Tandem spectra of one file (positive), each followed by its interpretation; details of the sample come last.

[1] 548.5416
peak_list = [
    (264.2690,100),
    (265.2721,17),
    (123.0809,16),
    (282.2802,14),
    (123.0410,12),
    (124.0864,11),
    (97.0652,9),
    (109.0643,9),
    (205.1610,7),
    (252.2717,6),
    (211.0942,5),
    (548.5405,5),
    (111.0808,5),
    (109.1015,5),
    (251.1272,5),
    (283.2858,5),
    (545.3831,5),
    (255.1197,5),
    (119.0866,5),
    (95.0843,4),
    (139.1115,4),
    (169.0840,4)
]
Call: Head-group and chain ions give ceramide: Cer 18:1;O2/18:0, C36H71NO3, [M+H-H2O]+. Double-bond positions are not determined. Eluted at 712 s.
Peak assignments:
- 548.5405: C36H70NO2+ (precursor)
- 264.2690: C18H34N+
- 139.1115: C9H15O+
- 111.0808: C7H11O+
- 109.1015: C8H13+
- 109.0643: C7H9O+
- 97.0652: C6H9O+

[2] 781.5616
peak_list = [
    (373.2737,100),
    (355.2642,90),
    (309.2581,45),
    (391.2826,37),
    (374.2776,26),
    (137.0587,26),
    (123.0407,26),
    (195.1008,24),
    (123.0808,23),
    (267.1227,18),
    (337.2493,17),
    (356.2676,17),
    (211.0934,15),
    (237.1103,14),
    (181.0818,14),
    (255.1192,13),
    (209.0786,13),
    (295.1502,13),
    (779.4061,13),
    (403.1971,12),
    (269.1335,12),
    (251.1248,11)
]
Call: Ion formula C48H77O8+; adduct and structure open. Estimated probability 0.98. Eluted at 371 s.
Peak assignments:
- 391.2826: C24H39O4+
- 373.2737: C24H37O3+
- 355.2642: C24H35O2+
- 309.2581: C23H33+
- 267.1227: C14H19O5+

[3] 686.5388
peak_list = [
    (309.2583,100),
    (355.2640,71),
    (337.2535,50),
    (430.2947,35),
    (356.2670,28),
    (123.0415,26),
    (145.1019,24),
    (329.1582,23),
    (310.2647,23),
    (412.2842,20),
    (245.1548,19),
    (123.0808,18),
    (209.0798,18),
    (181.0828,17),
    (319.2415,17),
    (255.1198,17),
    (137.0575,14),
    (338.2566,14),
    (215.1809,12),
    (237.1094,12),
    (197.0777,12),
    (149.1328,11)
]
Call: C42H72NO6+; most likely C42H71NO6 as [M+H]+. No structure assigned. Class: Steroids and steroid derivatives. Estimated probability 0.94. Eluted at 635 s.
Ranked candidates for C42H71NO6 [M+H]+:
- CCCCCCCCCCCCCCCC(=O)OC1CCC2(C)C(CCC3C2CC(=O)C2(C)C(C(C)CCC(=O)NCC(=O)O)CCC32)C1 (in silico) (0.22)
- something else (0.78)
Peak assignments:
- 430.2947: C26H40NO4+
- 412.2842: C26H38NO3+
- 355.2640: C24H35O2+
- 337.2535: C24H33O+
- 319.2415: C24H31+
- 310.2647: C23H34+•
- 309.2583: C23H33+
- 149.1328: C11H17+

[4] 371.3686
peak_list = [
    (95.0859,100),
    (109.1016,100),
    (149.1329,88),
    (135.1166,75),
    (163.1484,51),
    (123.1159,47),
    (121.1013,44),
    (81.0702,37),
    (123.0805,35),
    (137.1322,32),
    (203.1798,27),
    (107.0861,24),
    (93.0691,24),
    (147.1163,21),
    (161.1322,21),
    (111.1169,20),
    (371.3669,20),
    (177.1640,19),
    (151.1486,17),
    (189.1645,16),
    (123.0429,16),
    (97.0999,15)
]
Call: Ion formula C27H47+; adduct and structure open. Class: Steroids and steroid derivatives. Estimated probability 1.00. Eluted at 666 s.
Peak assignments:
- 371.3669: C27H47+ (precursor)
- 203.1798: C15H23+ (loss of C12H24)
- 177.1640: C13H21+ (loss of C14H26)
- 163.1484: C12H19+
- 161.1322: C12H17+
- 151.1486: C11H19+
- 149.1329: C11H17+
- 147.1163: C11H15+
- 137.1322: C10H17+
- 135.1166: C10H15+
- 123.1159: C9H15+
- 121.1013: C9H13+
- 111.1169: C8H15+
- 109.1016: C8H13+
- 107.0861: C8H11+
- 95.0859: C7H11+
- 93.0691: C7H9+
- 81.0702: C6H9+

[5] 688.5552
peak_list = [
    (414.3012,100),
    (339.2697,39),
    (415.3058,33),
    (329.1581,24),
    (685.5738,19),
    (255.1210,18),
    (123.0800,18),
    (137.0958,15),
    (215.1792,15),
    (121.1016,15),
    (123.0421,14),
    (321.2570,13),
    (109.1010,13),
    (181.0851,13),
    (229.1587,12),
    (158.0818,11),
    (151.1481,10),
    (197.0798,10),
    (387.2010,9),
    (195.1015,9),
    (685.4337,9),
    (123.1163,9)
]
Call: C42H74NO6+; most likely C42H73NO6 as [M+H]+. No structure assigned. Class: Steroids and steroid derivatives. Estimated probability 0.93. Eluted at 653 s.
Ranked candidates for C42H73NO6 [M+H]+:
- CCCCCCCCCCCCCCCC(=O)OC1CCC2(C)C(CCC3C2CC(O)C2(C)C(C(C)CCC(=O)NCC(=O)O)CCC32)C1 (0.43)
- CCCCCCCCCCCCCCCC(=O)OC1CC2C(CCC3CC(O)CCC32C)C2CCC(C(C)CCC(=O)NCC(=O)O)C12C (in silico) (0.03)
- CCCCCCCCCCCCCCCC(=O)OC1CC2CC(O)CCC2(C)C2CCC3(C)C(C(C)CCC(=O)NCC(=O)O)CCC3C12 (in silico) (0.03)
- something else (0.51)
Peak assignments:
- 414.3012: C26H40NO3+
- 321.2570: C24H33+
- 229.1587: C16H21O+
- 215.1792: C16H23+
- 151.1481: C11H19+
- 137.0958: C9H13O+
- 123.1163: C9H15+
- 121.1016: C9H13+
- 109.1010: C8H13+

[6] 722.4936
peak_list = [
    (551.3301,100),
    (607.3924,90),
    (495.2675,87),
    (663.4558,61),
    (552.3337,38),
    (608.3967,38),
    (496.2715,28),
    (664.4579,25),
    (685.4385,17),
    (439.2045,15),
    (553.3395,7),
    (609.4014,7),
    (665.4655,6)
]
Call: No annotation. Eluted at 693 s.

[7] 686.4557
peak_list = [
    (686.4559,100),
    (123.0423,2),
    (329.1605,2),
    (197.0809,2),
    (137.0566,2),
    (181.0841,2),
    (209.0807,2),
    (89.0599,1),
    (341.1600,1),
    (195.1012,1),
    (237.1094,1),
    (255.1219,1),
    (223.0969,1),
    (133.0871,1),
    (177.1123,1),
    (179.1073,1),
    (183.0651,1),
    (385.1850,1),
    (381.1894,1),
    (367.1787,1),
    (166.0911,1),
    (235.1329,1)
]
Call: No annotation. Eluted at 565 s.

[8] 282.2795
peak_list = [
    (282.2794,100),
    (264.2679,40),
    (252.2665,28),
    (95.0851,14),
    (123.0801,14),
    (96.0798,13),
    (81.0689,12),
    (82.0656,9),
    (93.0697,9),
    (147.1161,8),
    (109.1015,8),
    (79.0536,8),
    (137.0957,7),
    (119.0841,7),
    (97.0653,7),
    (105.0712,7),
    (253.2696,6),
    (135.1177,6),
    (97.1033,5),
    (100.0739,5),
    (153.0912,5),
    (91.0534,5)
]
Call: Ion formula C18H36NO+; adduct and structure open. Estimated probability 1.00. Eluted at 403 s.
Peak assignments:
- 282.2794: C18H36NO+ (precursor)
- 264.2679: C18H34N+ (loss of H2O)
- 147.1161: C11H15+ (loss of C7H21NO)
- 137.0957: C9H13O+ (loss of C9H23N)
- 109.1015: C8H13+ (loss of C10H23NO)
- 97.0653: C6H9O+ (loss of C12H27N)
- 96.0798: C6H10N+ (loss of C12H26O)
- 95.0851: C7H11+ (loss of C11H25NO)
- 93.0697: C7H9+ (loss of C11H27NO)
- 91.0534: C7H7+ (loss of C11H29NO)
- 82.0656: C5H8N+
- 81.0689: C6H9+
- 79.0536: C6H7+

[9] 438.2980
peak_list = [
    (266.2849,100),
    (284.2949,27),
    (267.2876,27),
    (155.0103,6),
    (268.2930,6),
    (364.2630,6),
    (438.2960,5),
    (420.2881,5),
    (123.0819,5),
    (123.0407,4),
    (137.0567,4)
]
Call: C21H45NO6P+; most likely C21H44NO6P as [M+H]+. No structure assigned. Class: Glycerophospholipids. Estimated probability 0.94. Eluted at 427 s.
Peak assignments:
- 438.2960: C21H45NO6P+ (precursor)
- 420.2881: C21H43NO5P+ (loss of H2O)
- 284.2949: C18H38NO+ (loss of C3H7O5P)
- 266.2849: C18H36N+ (loss of C3H9O6P)
- 155.0103: C3H8O5P+

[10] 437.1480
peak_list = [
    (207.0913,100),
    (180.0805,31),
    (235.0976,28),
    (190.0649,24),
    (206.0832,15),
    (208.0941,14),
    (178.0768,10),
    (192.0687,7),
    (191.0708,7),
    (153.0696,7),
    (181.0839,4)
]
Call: [M+H]+, C22H21ClN6O2, CCCCc1nc(Cl)c(C(=O)O)n1Cc1ccc(-c2ccccc2-c2nn[nH]n2)cc1, Losartan carboxylic acid [level 2]. Belongs to Benzenoids > Benzene and substituted derivatives. Eluted at 337 s.
Peak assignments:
- 235.0976: C14H11N4+ (piece *Cc1ccc(-c2ccccc2-c2nn[nH]n2)cc1)
- 207.0913: C14H11N2+
- 206.0832: C14H10N2+•
- 190.0649: C14H8N+
- 180.0805: C13H10N+
- 153.0696: C12H9+

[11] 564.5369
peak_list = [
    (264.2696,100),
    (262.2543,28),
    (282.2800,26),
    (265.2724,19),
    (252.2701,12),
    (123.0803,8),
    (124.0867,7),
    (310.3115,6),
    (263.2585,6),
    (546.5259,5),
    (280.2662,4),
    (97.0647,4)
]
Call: Fragments are those of a ceramide. Mass fits Cer 18:1;O2/18:1, C36H69NO3, as [M+H]+. Double-bond positions are not determined. Eluted at 676 s.
Peak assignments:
- 546.5259: C36H68NO2+ (loss of H2O)
- 282.2800: C18H36NO+
- 97.0647: C6H9O+

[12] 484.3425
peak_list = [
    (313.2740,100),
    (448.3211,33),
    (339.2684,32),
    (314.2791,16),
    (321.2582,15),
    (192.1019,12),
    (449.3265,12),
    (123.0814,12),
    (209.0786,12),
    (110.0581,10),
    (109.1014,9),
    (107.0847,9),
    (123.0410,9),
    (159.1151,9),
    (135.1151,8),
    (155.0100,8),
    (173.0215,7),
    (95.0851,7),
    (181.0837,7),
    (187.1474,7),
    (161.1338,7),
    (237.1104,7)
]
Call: C30H46NO4+; most likely C30H45NO4 as [M+H]+. No structure assigned. Class: Steroids and steroid derivatives. Estimated probability 0.92. Eluted at 428 s.
Ranked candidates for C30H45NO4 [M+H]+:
- CC(CCC(=O)Nc1ccccc1O)C1CCC2C3CCC4CC(O)CCC4(C)C3CC(O)C12C (in silico) (0.17)
- CC(CCC(=O)Nc1ccc(O)cc1)C1CCC2C3CCC4CC(O)CCC4(C)C3CC(O)C12C (in silico) (0.03)
- something else (0.80)
Peak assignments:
- 448.3211: C30H42NO2+ (loss of 2 H2O)
- 339.2684: C24H35O+ (loss of C6H11NO3)
- 321.2582: C24H33+ (loss of C6H13NO4)
- 313.2740: C19H37O3+ (loss of C11H9NO)
- 192.1019: C11H14NO2+
- 187.1474: C14H19+
- 109.1014: C8H13+
- 107.0847: C8H11+
- 95.0851: C7H11+

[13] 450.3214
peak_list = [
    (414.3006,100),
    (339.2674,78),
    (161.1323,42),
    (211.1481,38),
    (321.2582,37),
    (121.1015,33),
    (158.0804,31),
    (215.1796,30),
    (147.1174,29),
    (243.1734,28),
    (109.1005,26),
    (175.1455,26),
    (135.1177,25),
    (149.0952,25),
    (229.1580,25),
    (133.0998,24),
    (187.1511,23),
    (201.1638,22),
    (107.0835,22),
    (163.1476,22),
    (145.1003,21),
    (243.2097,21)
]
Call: Formula C26H43NO5, ion [M+H]+. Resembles glycodeoxycholic acid (CC(CCC(=O)NCC(=O)O)C1CCC2C3CCC4CC(O)CCC4(C)C3CC(O)C12C) but not peak for peak; possibly an isomer. Alternative with the same formula: Glycoursodeoxycholic acid (CC(CCC(=O)NCC(=O)O)C1CCC2C3C(O)CC4CC(O)CCC4(C)C3CCC12C). (Lipids and lipid-like molecules > Steroids and steroid derivatives). Eluted at 332 s.
Peak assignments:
- 414.3006: C26H40NO3+ (loss of 2 H2O)
- 339.2674: C24H35O+ (loss of C2H9NO4)
- 321.2582: C24H33+ (loss of C2H11NO5)
- 243.2097: C18H27+
- 243.1734: C17H23O+
- 229.1580: C16H21O+
- 215.1796: C16H23+
- 211.1481: C16H19+
- 201.1638: C15H21+
- 163.1476: C12H19+
- 161.1323: C12H17+
- 158.0804: C7H12NO3+
- 147.1174: C11H15+
- 145.1003: C11H13+
- 121.1015: C9H13+
- 109.1005: C8H13+

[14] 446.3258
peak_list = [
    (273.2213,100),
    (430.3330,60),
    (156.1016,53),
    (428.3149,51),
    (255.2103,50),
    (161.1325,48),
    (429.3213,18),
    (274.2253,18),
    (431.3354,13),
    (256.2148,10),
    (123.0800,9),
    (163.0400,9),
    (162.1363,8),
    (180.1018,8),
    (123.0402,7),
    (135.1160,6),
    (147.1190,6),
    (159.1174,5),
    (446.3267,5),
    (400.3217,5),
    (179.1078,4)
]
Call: Ion formula C27H44NO4+; adduct and structure open. Class: Steroids and steroid derivatives. Estimated probability 1.00. Eluted at 296 s.
Peak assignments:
- 446.3267: C27H44NO4+ (precursor)
- 429.3213: C27H43NO3+•
- 428.3149: C27H42NO3+ (loss of H2O)
- 400.3217: C26H42NO2+ (loss of CH2O2)
- 273.2213: C19H29O+ (loss of C8H15NO3)
- 255.2103: C19H27+ (loss of C8H17NO4)
- 180.1018: C10H14NO2+
- 161.1325: C12H17+
- 159.1174: C12H15+
- 156.1016: C8H14NO2+
- 135.1160: C10H15+

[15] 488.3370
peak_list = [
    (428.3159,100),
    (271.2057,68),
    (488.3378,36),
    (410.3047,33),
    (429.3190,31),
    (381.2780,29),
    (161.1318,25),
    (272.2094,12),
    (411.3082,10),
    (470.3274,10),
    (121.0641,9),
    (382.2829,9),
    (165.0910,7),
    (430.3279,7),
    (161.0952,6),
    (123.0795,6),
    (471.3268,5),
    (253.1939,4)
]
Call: C29H46NO5+; most likely C29H45NO5 as [M+H]+. No structure assigned. Class: Steroids and steroid derivatives. Estimated probability 0.97. Eluted at 325 s.
Peak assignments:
- 488.3378: C29H46NO5+ (precursor)
- 470.3274: C29H44NO4+ (loss of H2O)
- 428.3159: C27H42NO3+ (loss of C2H4O2)
- 410.3047: C27H40NO2+ (loss of C2H6O3)
- 381.2780: C26H37O2+ (loss of C3H9NO3)
- 271.2057: C19H27O+
- 253.1939: C19H25+
- 165.0910: C10H13O2+
- 161.1318: C12H17+
- 161.0952: C11H13O+
- 121.0641: C8H9O+

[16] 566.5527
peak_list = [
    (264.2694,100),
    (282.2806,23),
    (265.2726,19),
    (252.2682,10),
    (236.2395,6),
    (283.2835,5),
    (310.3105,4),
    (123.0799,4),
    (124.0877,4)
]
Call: Level 3: Cer 18:1;O2/18:0 | C36H71NO3 | [M+H]+. Eluted at 711 s.
Peak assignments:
- 310.3105: C20H40NO+
- 264.2694: C18H34N+
- 252.2682: C17H34N+

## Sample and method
Source given for the study: Homo sapiens
Instrument: maXis
Study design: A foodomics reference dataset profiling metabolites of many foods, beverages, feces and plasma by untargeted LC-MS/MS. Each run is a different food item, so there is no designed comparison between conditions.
Run details: extract: ethanol; method: C18 RP-UHPLC, positive polarity, Bruker maXis Impact
Project: CIAO C18-LC-MS/MS Positive Polarity
Accession: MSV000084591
